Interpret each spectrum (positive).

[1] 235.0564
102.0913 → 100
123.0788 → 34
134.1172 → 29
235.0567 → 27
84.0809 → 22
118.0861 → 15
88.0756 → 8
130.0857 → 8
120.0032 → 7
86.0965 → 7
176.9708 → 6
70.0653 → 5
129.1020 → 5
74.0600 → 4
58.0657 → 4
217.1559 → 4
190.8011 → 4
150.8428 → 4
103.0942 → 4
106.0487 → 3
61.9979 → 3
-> Ion formula C6H13KN4NaO2+; adduct and structure open. This ion alone may not settle the call. (p = 0.95). Elutes at 0.3 min.
Annotated peaks: 58.0657: C3H8N+ loss of C3H5KN3NaO2; 70.0653: C4H8N+ loss of C2H5KN3NaO2; 74.0600: C3H8NO+ loss of C3H5KN3NaO; 84.0809: C5H10N+ loss of CH3KN3NaO2; 86.0965: C5H12N+ loss of CHKN3NaO2; 88.0756: C4H10NO+ loss of C2H3KN3NaO; 102.0913: C5H12NO+ loss of CHKN3NaO; 118.0861: C5H12NO2+ loss of CHKN3Na; 129.1020: C6H13N2O+ loss of KN2NaO; 235.0567: C6H13KN4NaO2+ precursor

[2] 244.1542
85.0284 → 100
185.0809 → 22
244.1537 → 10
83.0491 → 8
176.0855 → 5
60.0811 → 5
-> [M+H]+ of CAR 5:1, C12H21NO4 (rule-based lipid annotation). Double-bond position and branching are not determined. Elutes at 1.1 min.
Annotated peaks: 60.0811: C3H10N+ loss of C9H12O4; 83.0491: C5H7O+ loss of C7H15NO3; 85.0284: C4H5O2+ loss of C8H17NO2; 185.0809: C9H13O4+ loss of C3H9N; 244.1537: C12H22NO4+ precursor

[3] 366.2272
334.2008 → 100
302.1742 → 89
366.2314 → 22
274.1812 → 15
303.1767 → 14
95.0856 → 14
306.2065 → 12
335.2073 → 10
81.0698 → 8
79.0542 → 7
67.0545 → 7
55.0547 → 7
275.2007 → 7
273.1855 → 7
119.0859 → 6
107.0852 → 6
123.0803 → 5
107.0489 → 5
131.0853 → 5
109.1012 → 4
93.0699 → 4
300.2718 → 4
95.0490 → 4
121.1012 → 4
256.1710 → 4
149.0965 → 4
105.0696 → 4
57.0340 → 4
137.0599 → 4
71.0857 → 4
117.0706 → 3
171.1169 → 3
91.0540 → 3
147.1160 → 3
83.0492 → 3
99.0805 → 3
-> C20H32NO5+; most likely C20H31NO5 as [M+H]+. No structure assigned. (p = 0.91). Elutes at 3.9 min.
Annotated peaks: 55.0547: C4H7+; 67.0545: C5H7+; 79.0542: C6H7+; 81.0698: C6H9+; 93.0699: C7H9+; 95.0856: C7H11+; 107.0489: C7H7O+; 107.0852: C8H11+; 109.1012: C8H13+; 119.0859: C9H11+; 123.0803: C8H11O+; 131.0853: C10H11+; 273.1855: C18H25O2+ loss of C2H7NO3; 275.2007: C18H27O2+ loss of C2H5NO3; 302.1742: C18H24NO3+ loss of C2H8O2; 306.2065: C18H28NO3+ loss of C2H4O2; 334.2008: C19H28NO4+ loss of CH4O; 366.2314: C20H32NO5+ precursor

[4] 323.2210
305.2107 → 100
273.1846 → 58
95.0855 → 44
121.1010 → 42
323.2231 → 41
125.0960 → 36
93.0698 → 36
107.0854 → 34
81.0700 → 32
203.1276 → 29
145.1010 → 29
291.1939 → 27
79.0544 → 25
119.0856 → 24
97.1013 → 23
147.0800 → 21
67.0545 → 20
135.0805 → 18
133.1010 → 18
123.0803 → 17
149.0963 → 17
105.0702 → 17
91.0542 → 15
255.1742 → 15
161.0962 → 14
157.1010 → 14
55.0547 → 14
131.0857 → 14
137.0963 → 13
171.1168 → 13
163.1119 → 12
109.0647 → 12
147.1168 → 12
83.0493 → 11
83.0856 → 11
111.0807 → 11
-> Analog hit: FA 18:3;O2 | [M+H-H2O]+ | delta +30.0106 | +CH2O. (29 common, 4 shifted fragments) Ion formula C19H31O4+. The scaffold is a hypothesis. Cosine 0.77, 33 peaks. Elutes at 4.6 min.
Annotated peaks: 55.0547: C4H7+; 67.0545: C5H7+; 79.0544: C6H7+; 81.0700: C6H9+; 83.0493: C5H7O+; 83.0856: C6H11+; 91.0542: C7H7+; 93.0698: C7H9+; 95.0855: C7H11+; 97.1013: C7H13+; 105.0702: C8H9+; 107.0854: C8H11+; 109.0647: C7H9O+; 111.0807: C7H11O+; 119.0856: C9H11+; 121.1010: C9H13+; 123.0803: C8H11O+; 125.0960: C8H13O+ loss of C11H18O3; 131.0857: C10H11+ loss of C9H20O4; 133.1010: C10H13+ loss of C9H18O4; 135.0805: C9H11O+ loss of C10H20O3; 137.0963: C9H13O+ loss of C10H18O3; 145.1010: C11H13+ loss of C8H18O4; 147.0800: C10H11O+ loss of C9H20O3; 147.1168: C11H15+ loss of C8H16O4; 149.0963: C10H13O+ loss of C9H18O3; 157.1010: C12H13+ loss of C7H18O4; 161.0962: C11H13O+ loss of C8H18O3; 163.1119: C11H15O+ loss of C8H16O3; 305.2107: C19H29O3+ loss of H2O; 323.2231: C19H31O4+ precursor

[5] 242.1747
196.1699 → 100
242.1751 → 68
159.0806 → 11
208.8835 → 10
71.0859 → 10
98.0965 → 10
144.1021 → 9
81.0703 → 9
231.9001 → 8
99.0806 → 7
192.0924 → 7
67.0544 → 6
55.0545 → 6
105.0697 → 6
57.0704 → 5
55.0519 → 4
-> C13H24NO3+; most likely C13H23NO3 as [M+H]+. No structure assigned. (p = 0.82). Elutes at 4.9 min.
Possible structures for C13H23NO3 [M+H]+ (probability): 1-(2,3-dimethylbutanoylamino)cyclohexane-1-carboxylic acid, CC(C)C(C)C(=O)NC1(C(=O)O)CCCCC1: 19%; 1-(hexanoylamino)cyclohexane-1-carboxylic acid, CCCCCC(=O)NC1(C(=O)O)CCCCC1: 15%; 1-(4-methylpentanoylamino)cyclohexane-1-carboxylic acid, CC(C)CCC(=O)NC1(C(=O)O)CCCCC1: 6%; 1-(3-methylpentanoylamino)cyclohexane-1-carboxylic acid, CCC(C)CC(=O)NC1(C(=O)O)CCCCC1: 4%; not listed: 56%
Annotated peaks: 55.0545: C4H7+ loss of C9H17NO3; 57.0704: C4H9+ loss of C9H15NO3; 67.0544: C5H7+ loss of C8H17NO3; 71.0859: C5H11+ loss of C8H13NO3; 81.0703: C6H9+ loss of C7H15NO3; 98.0965: C6H12N+ loss of C7H12O3; 99.0806: C6H11O+ loss of C7H13NO2; 105.0697: C8H9+ loss of C5H15NO3; 144.1021: C7H14NO2+ loss of C6H10O; 196.1699: C12H22NO+ loss of CH2O2; 242.1751: C13H24NO3+ precursor

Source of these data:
Species: Mus musculus
Instrument: Q Exactive
Sample: method: C18 reverse phase, positive ESI, Q Exactive; material: kidney; extract: methanol-water (1:1); sex: female
Title: ABX 3D Mouse Plates 17-21
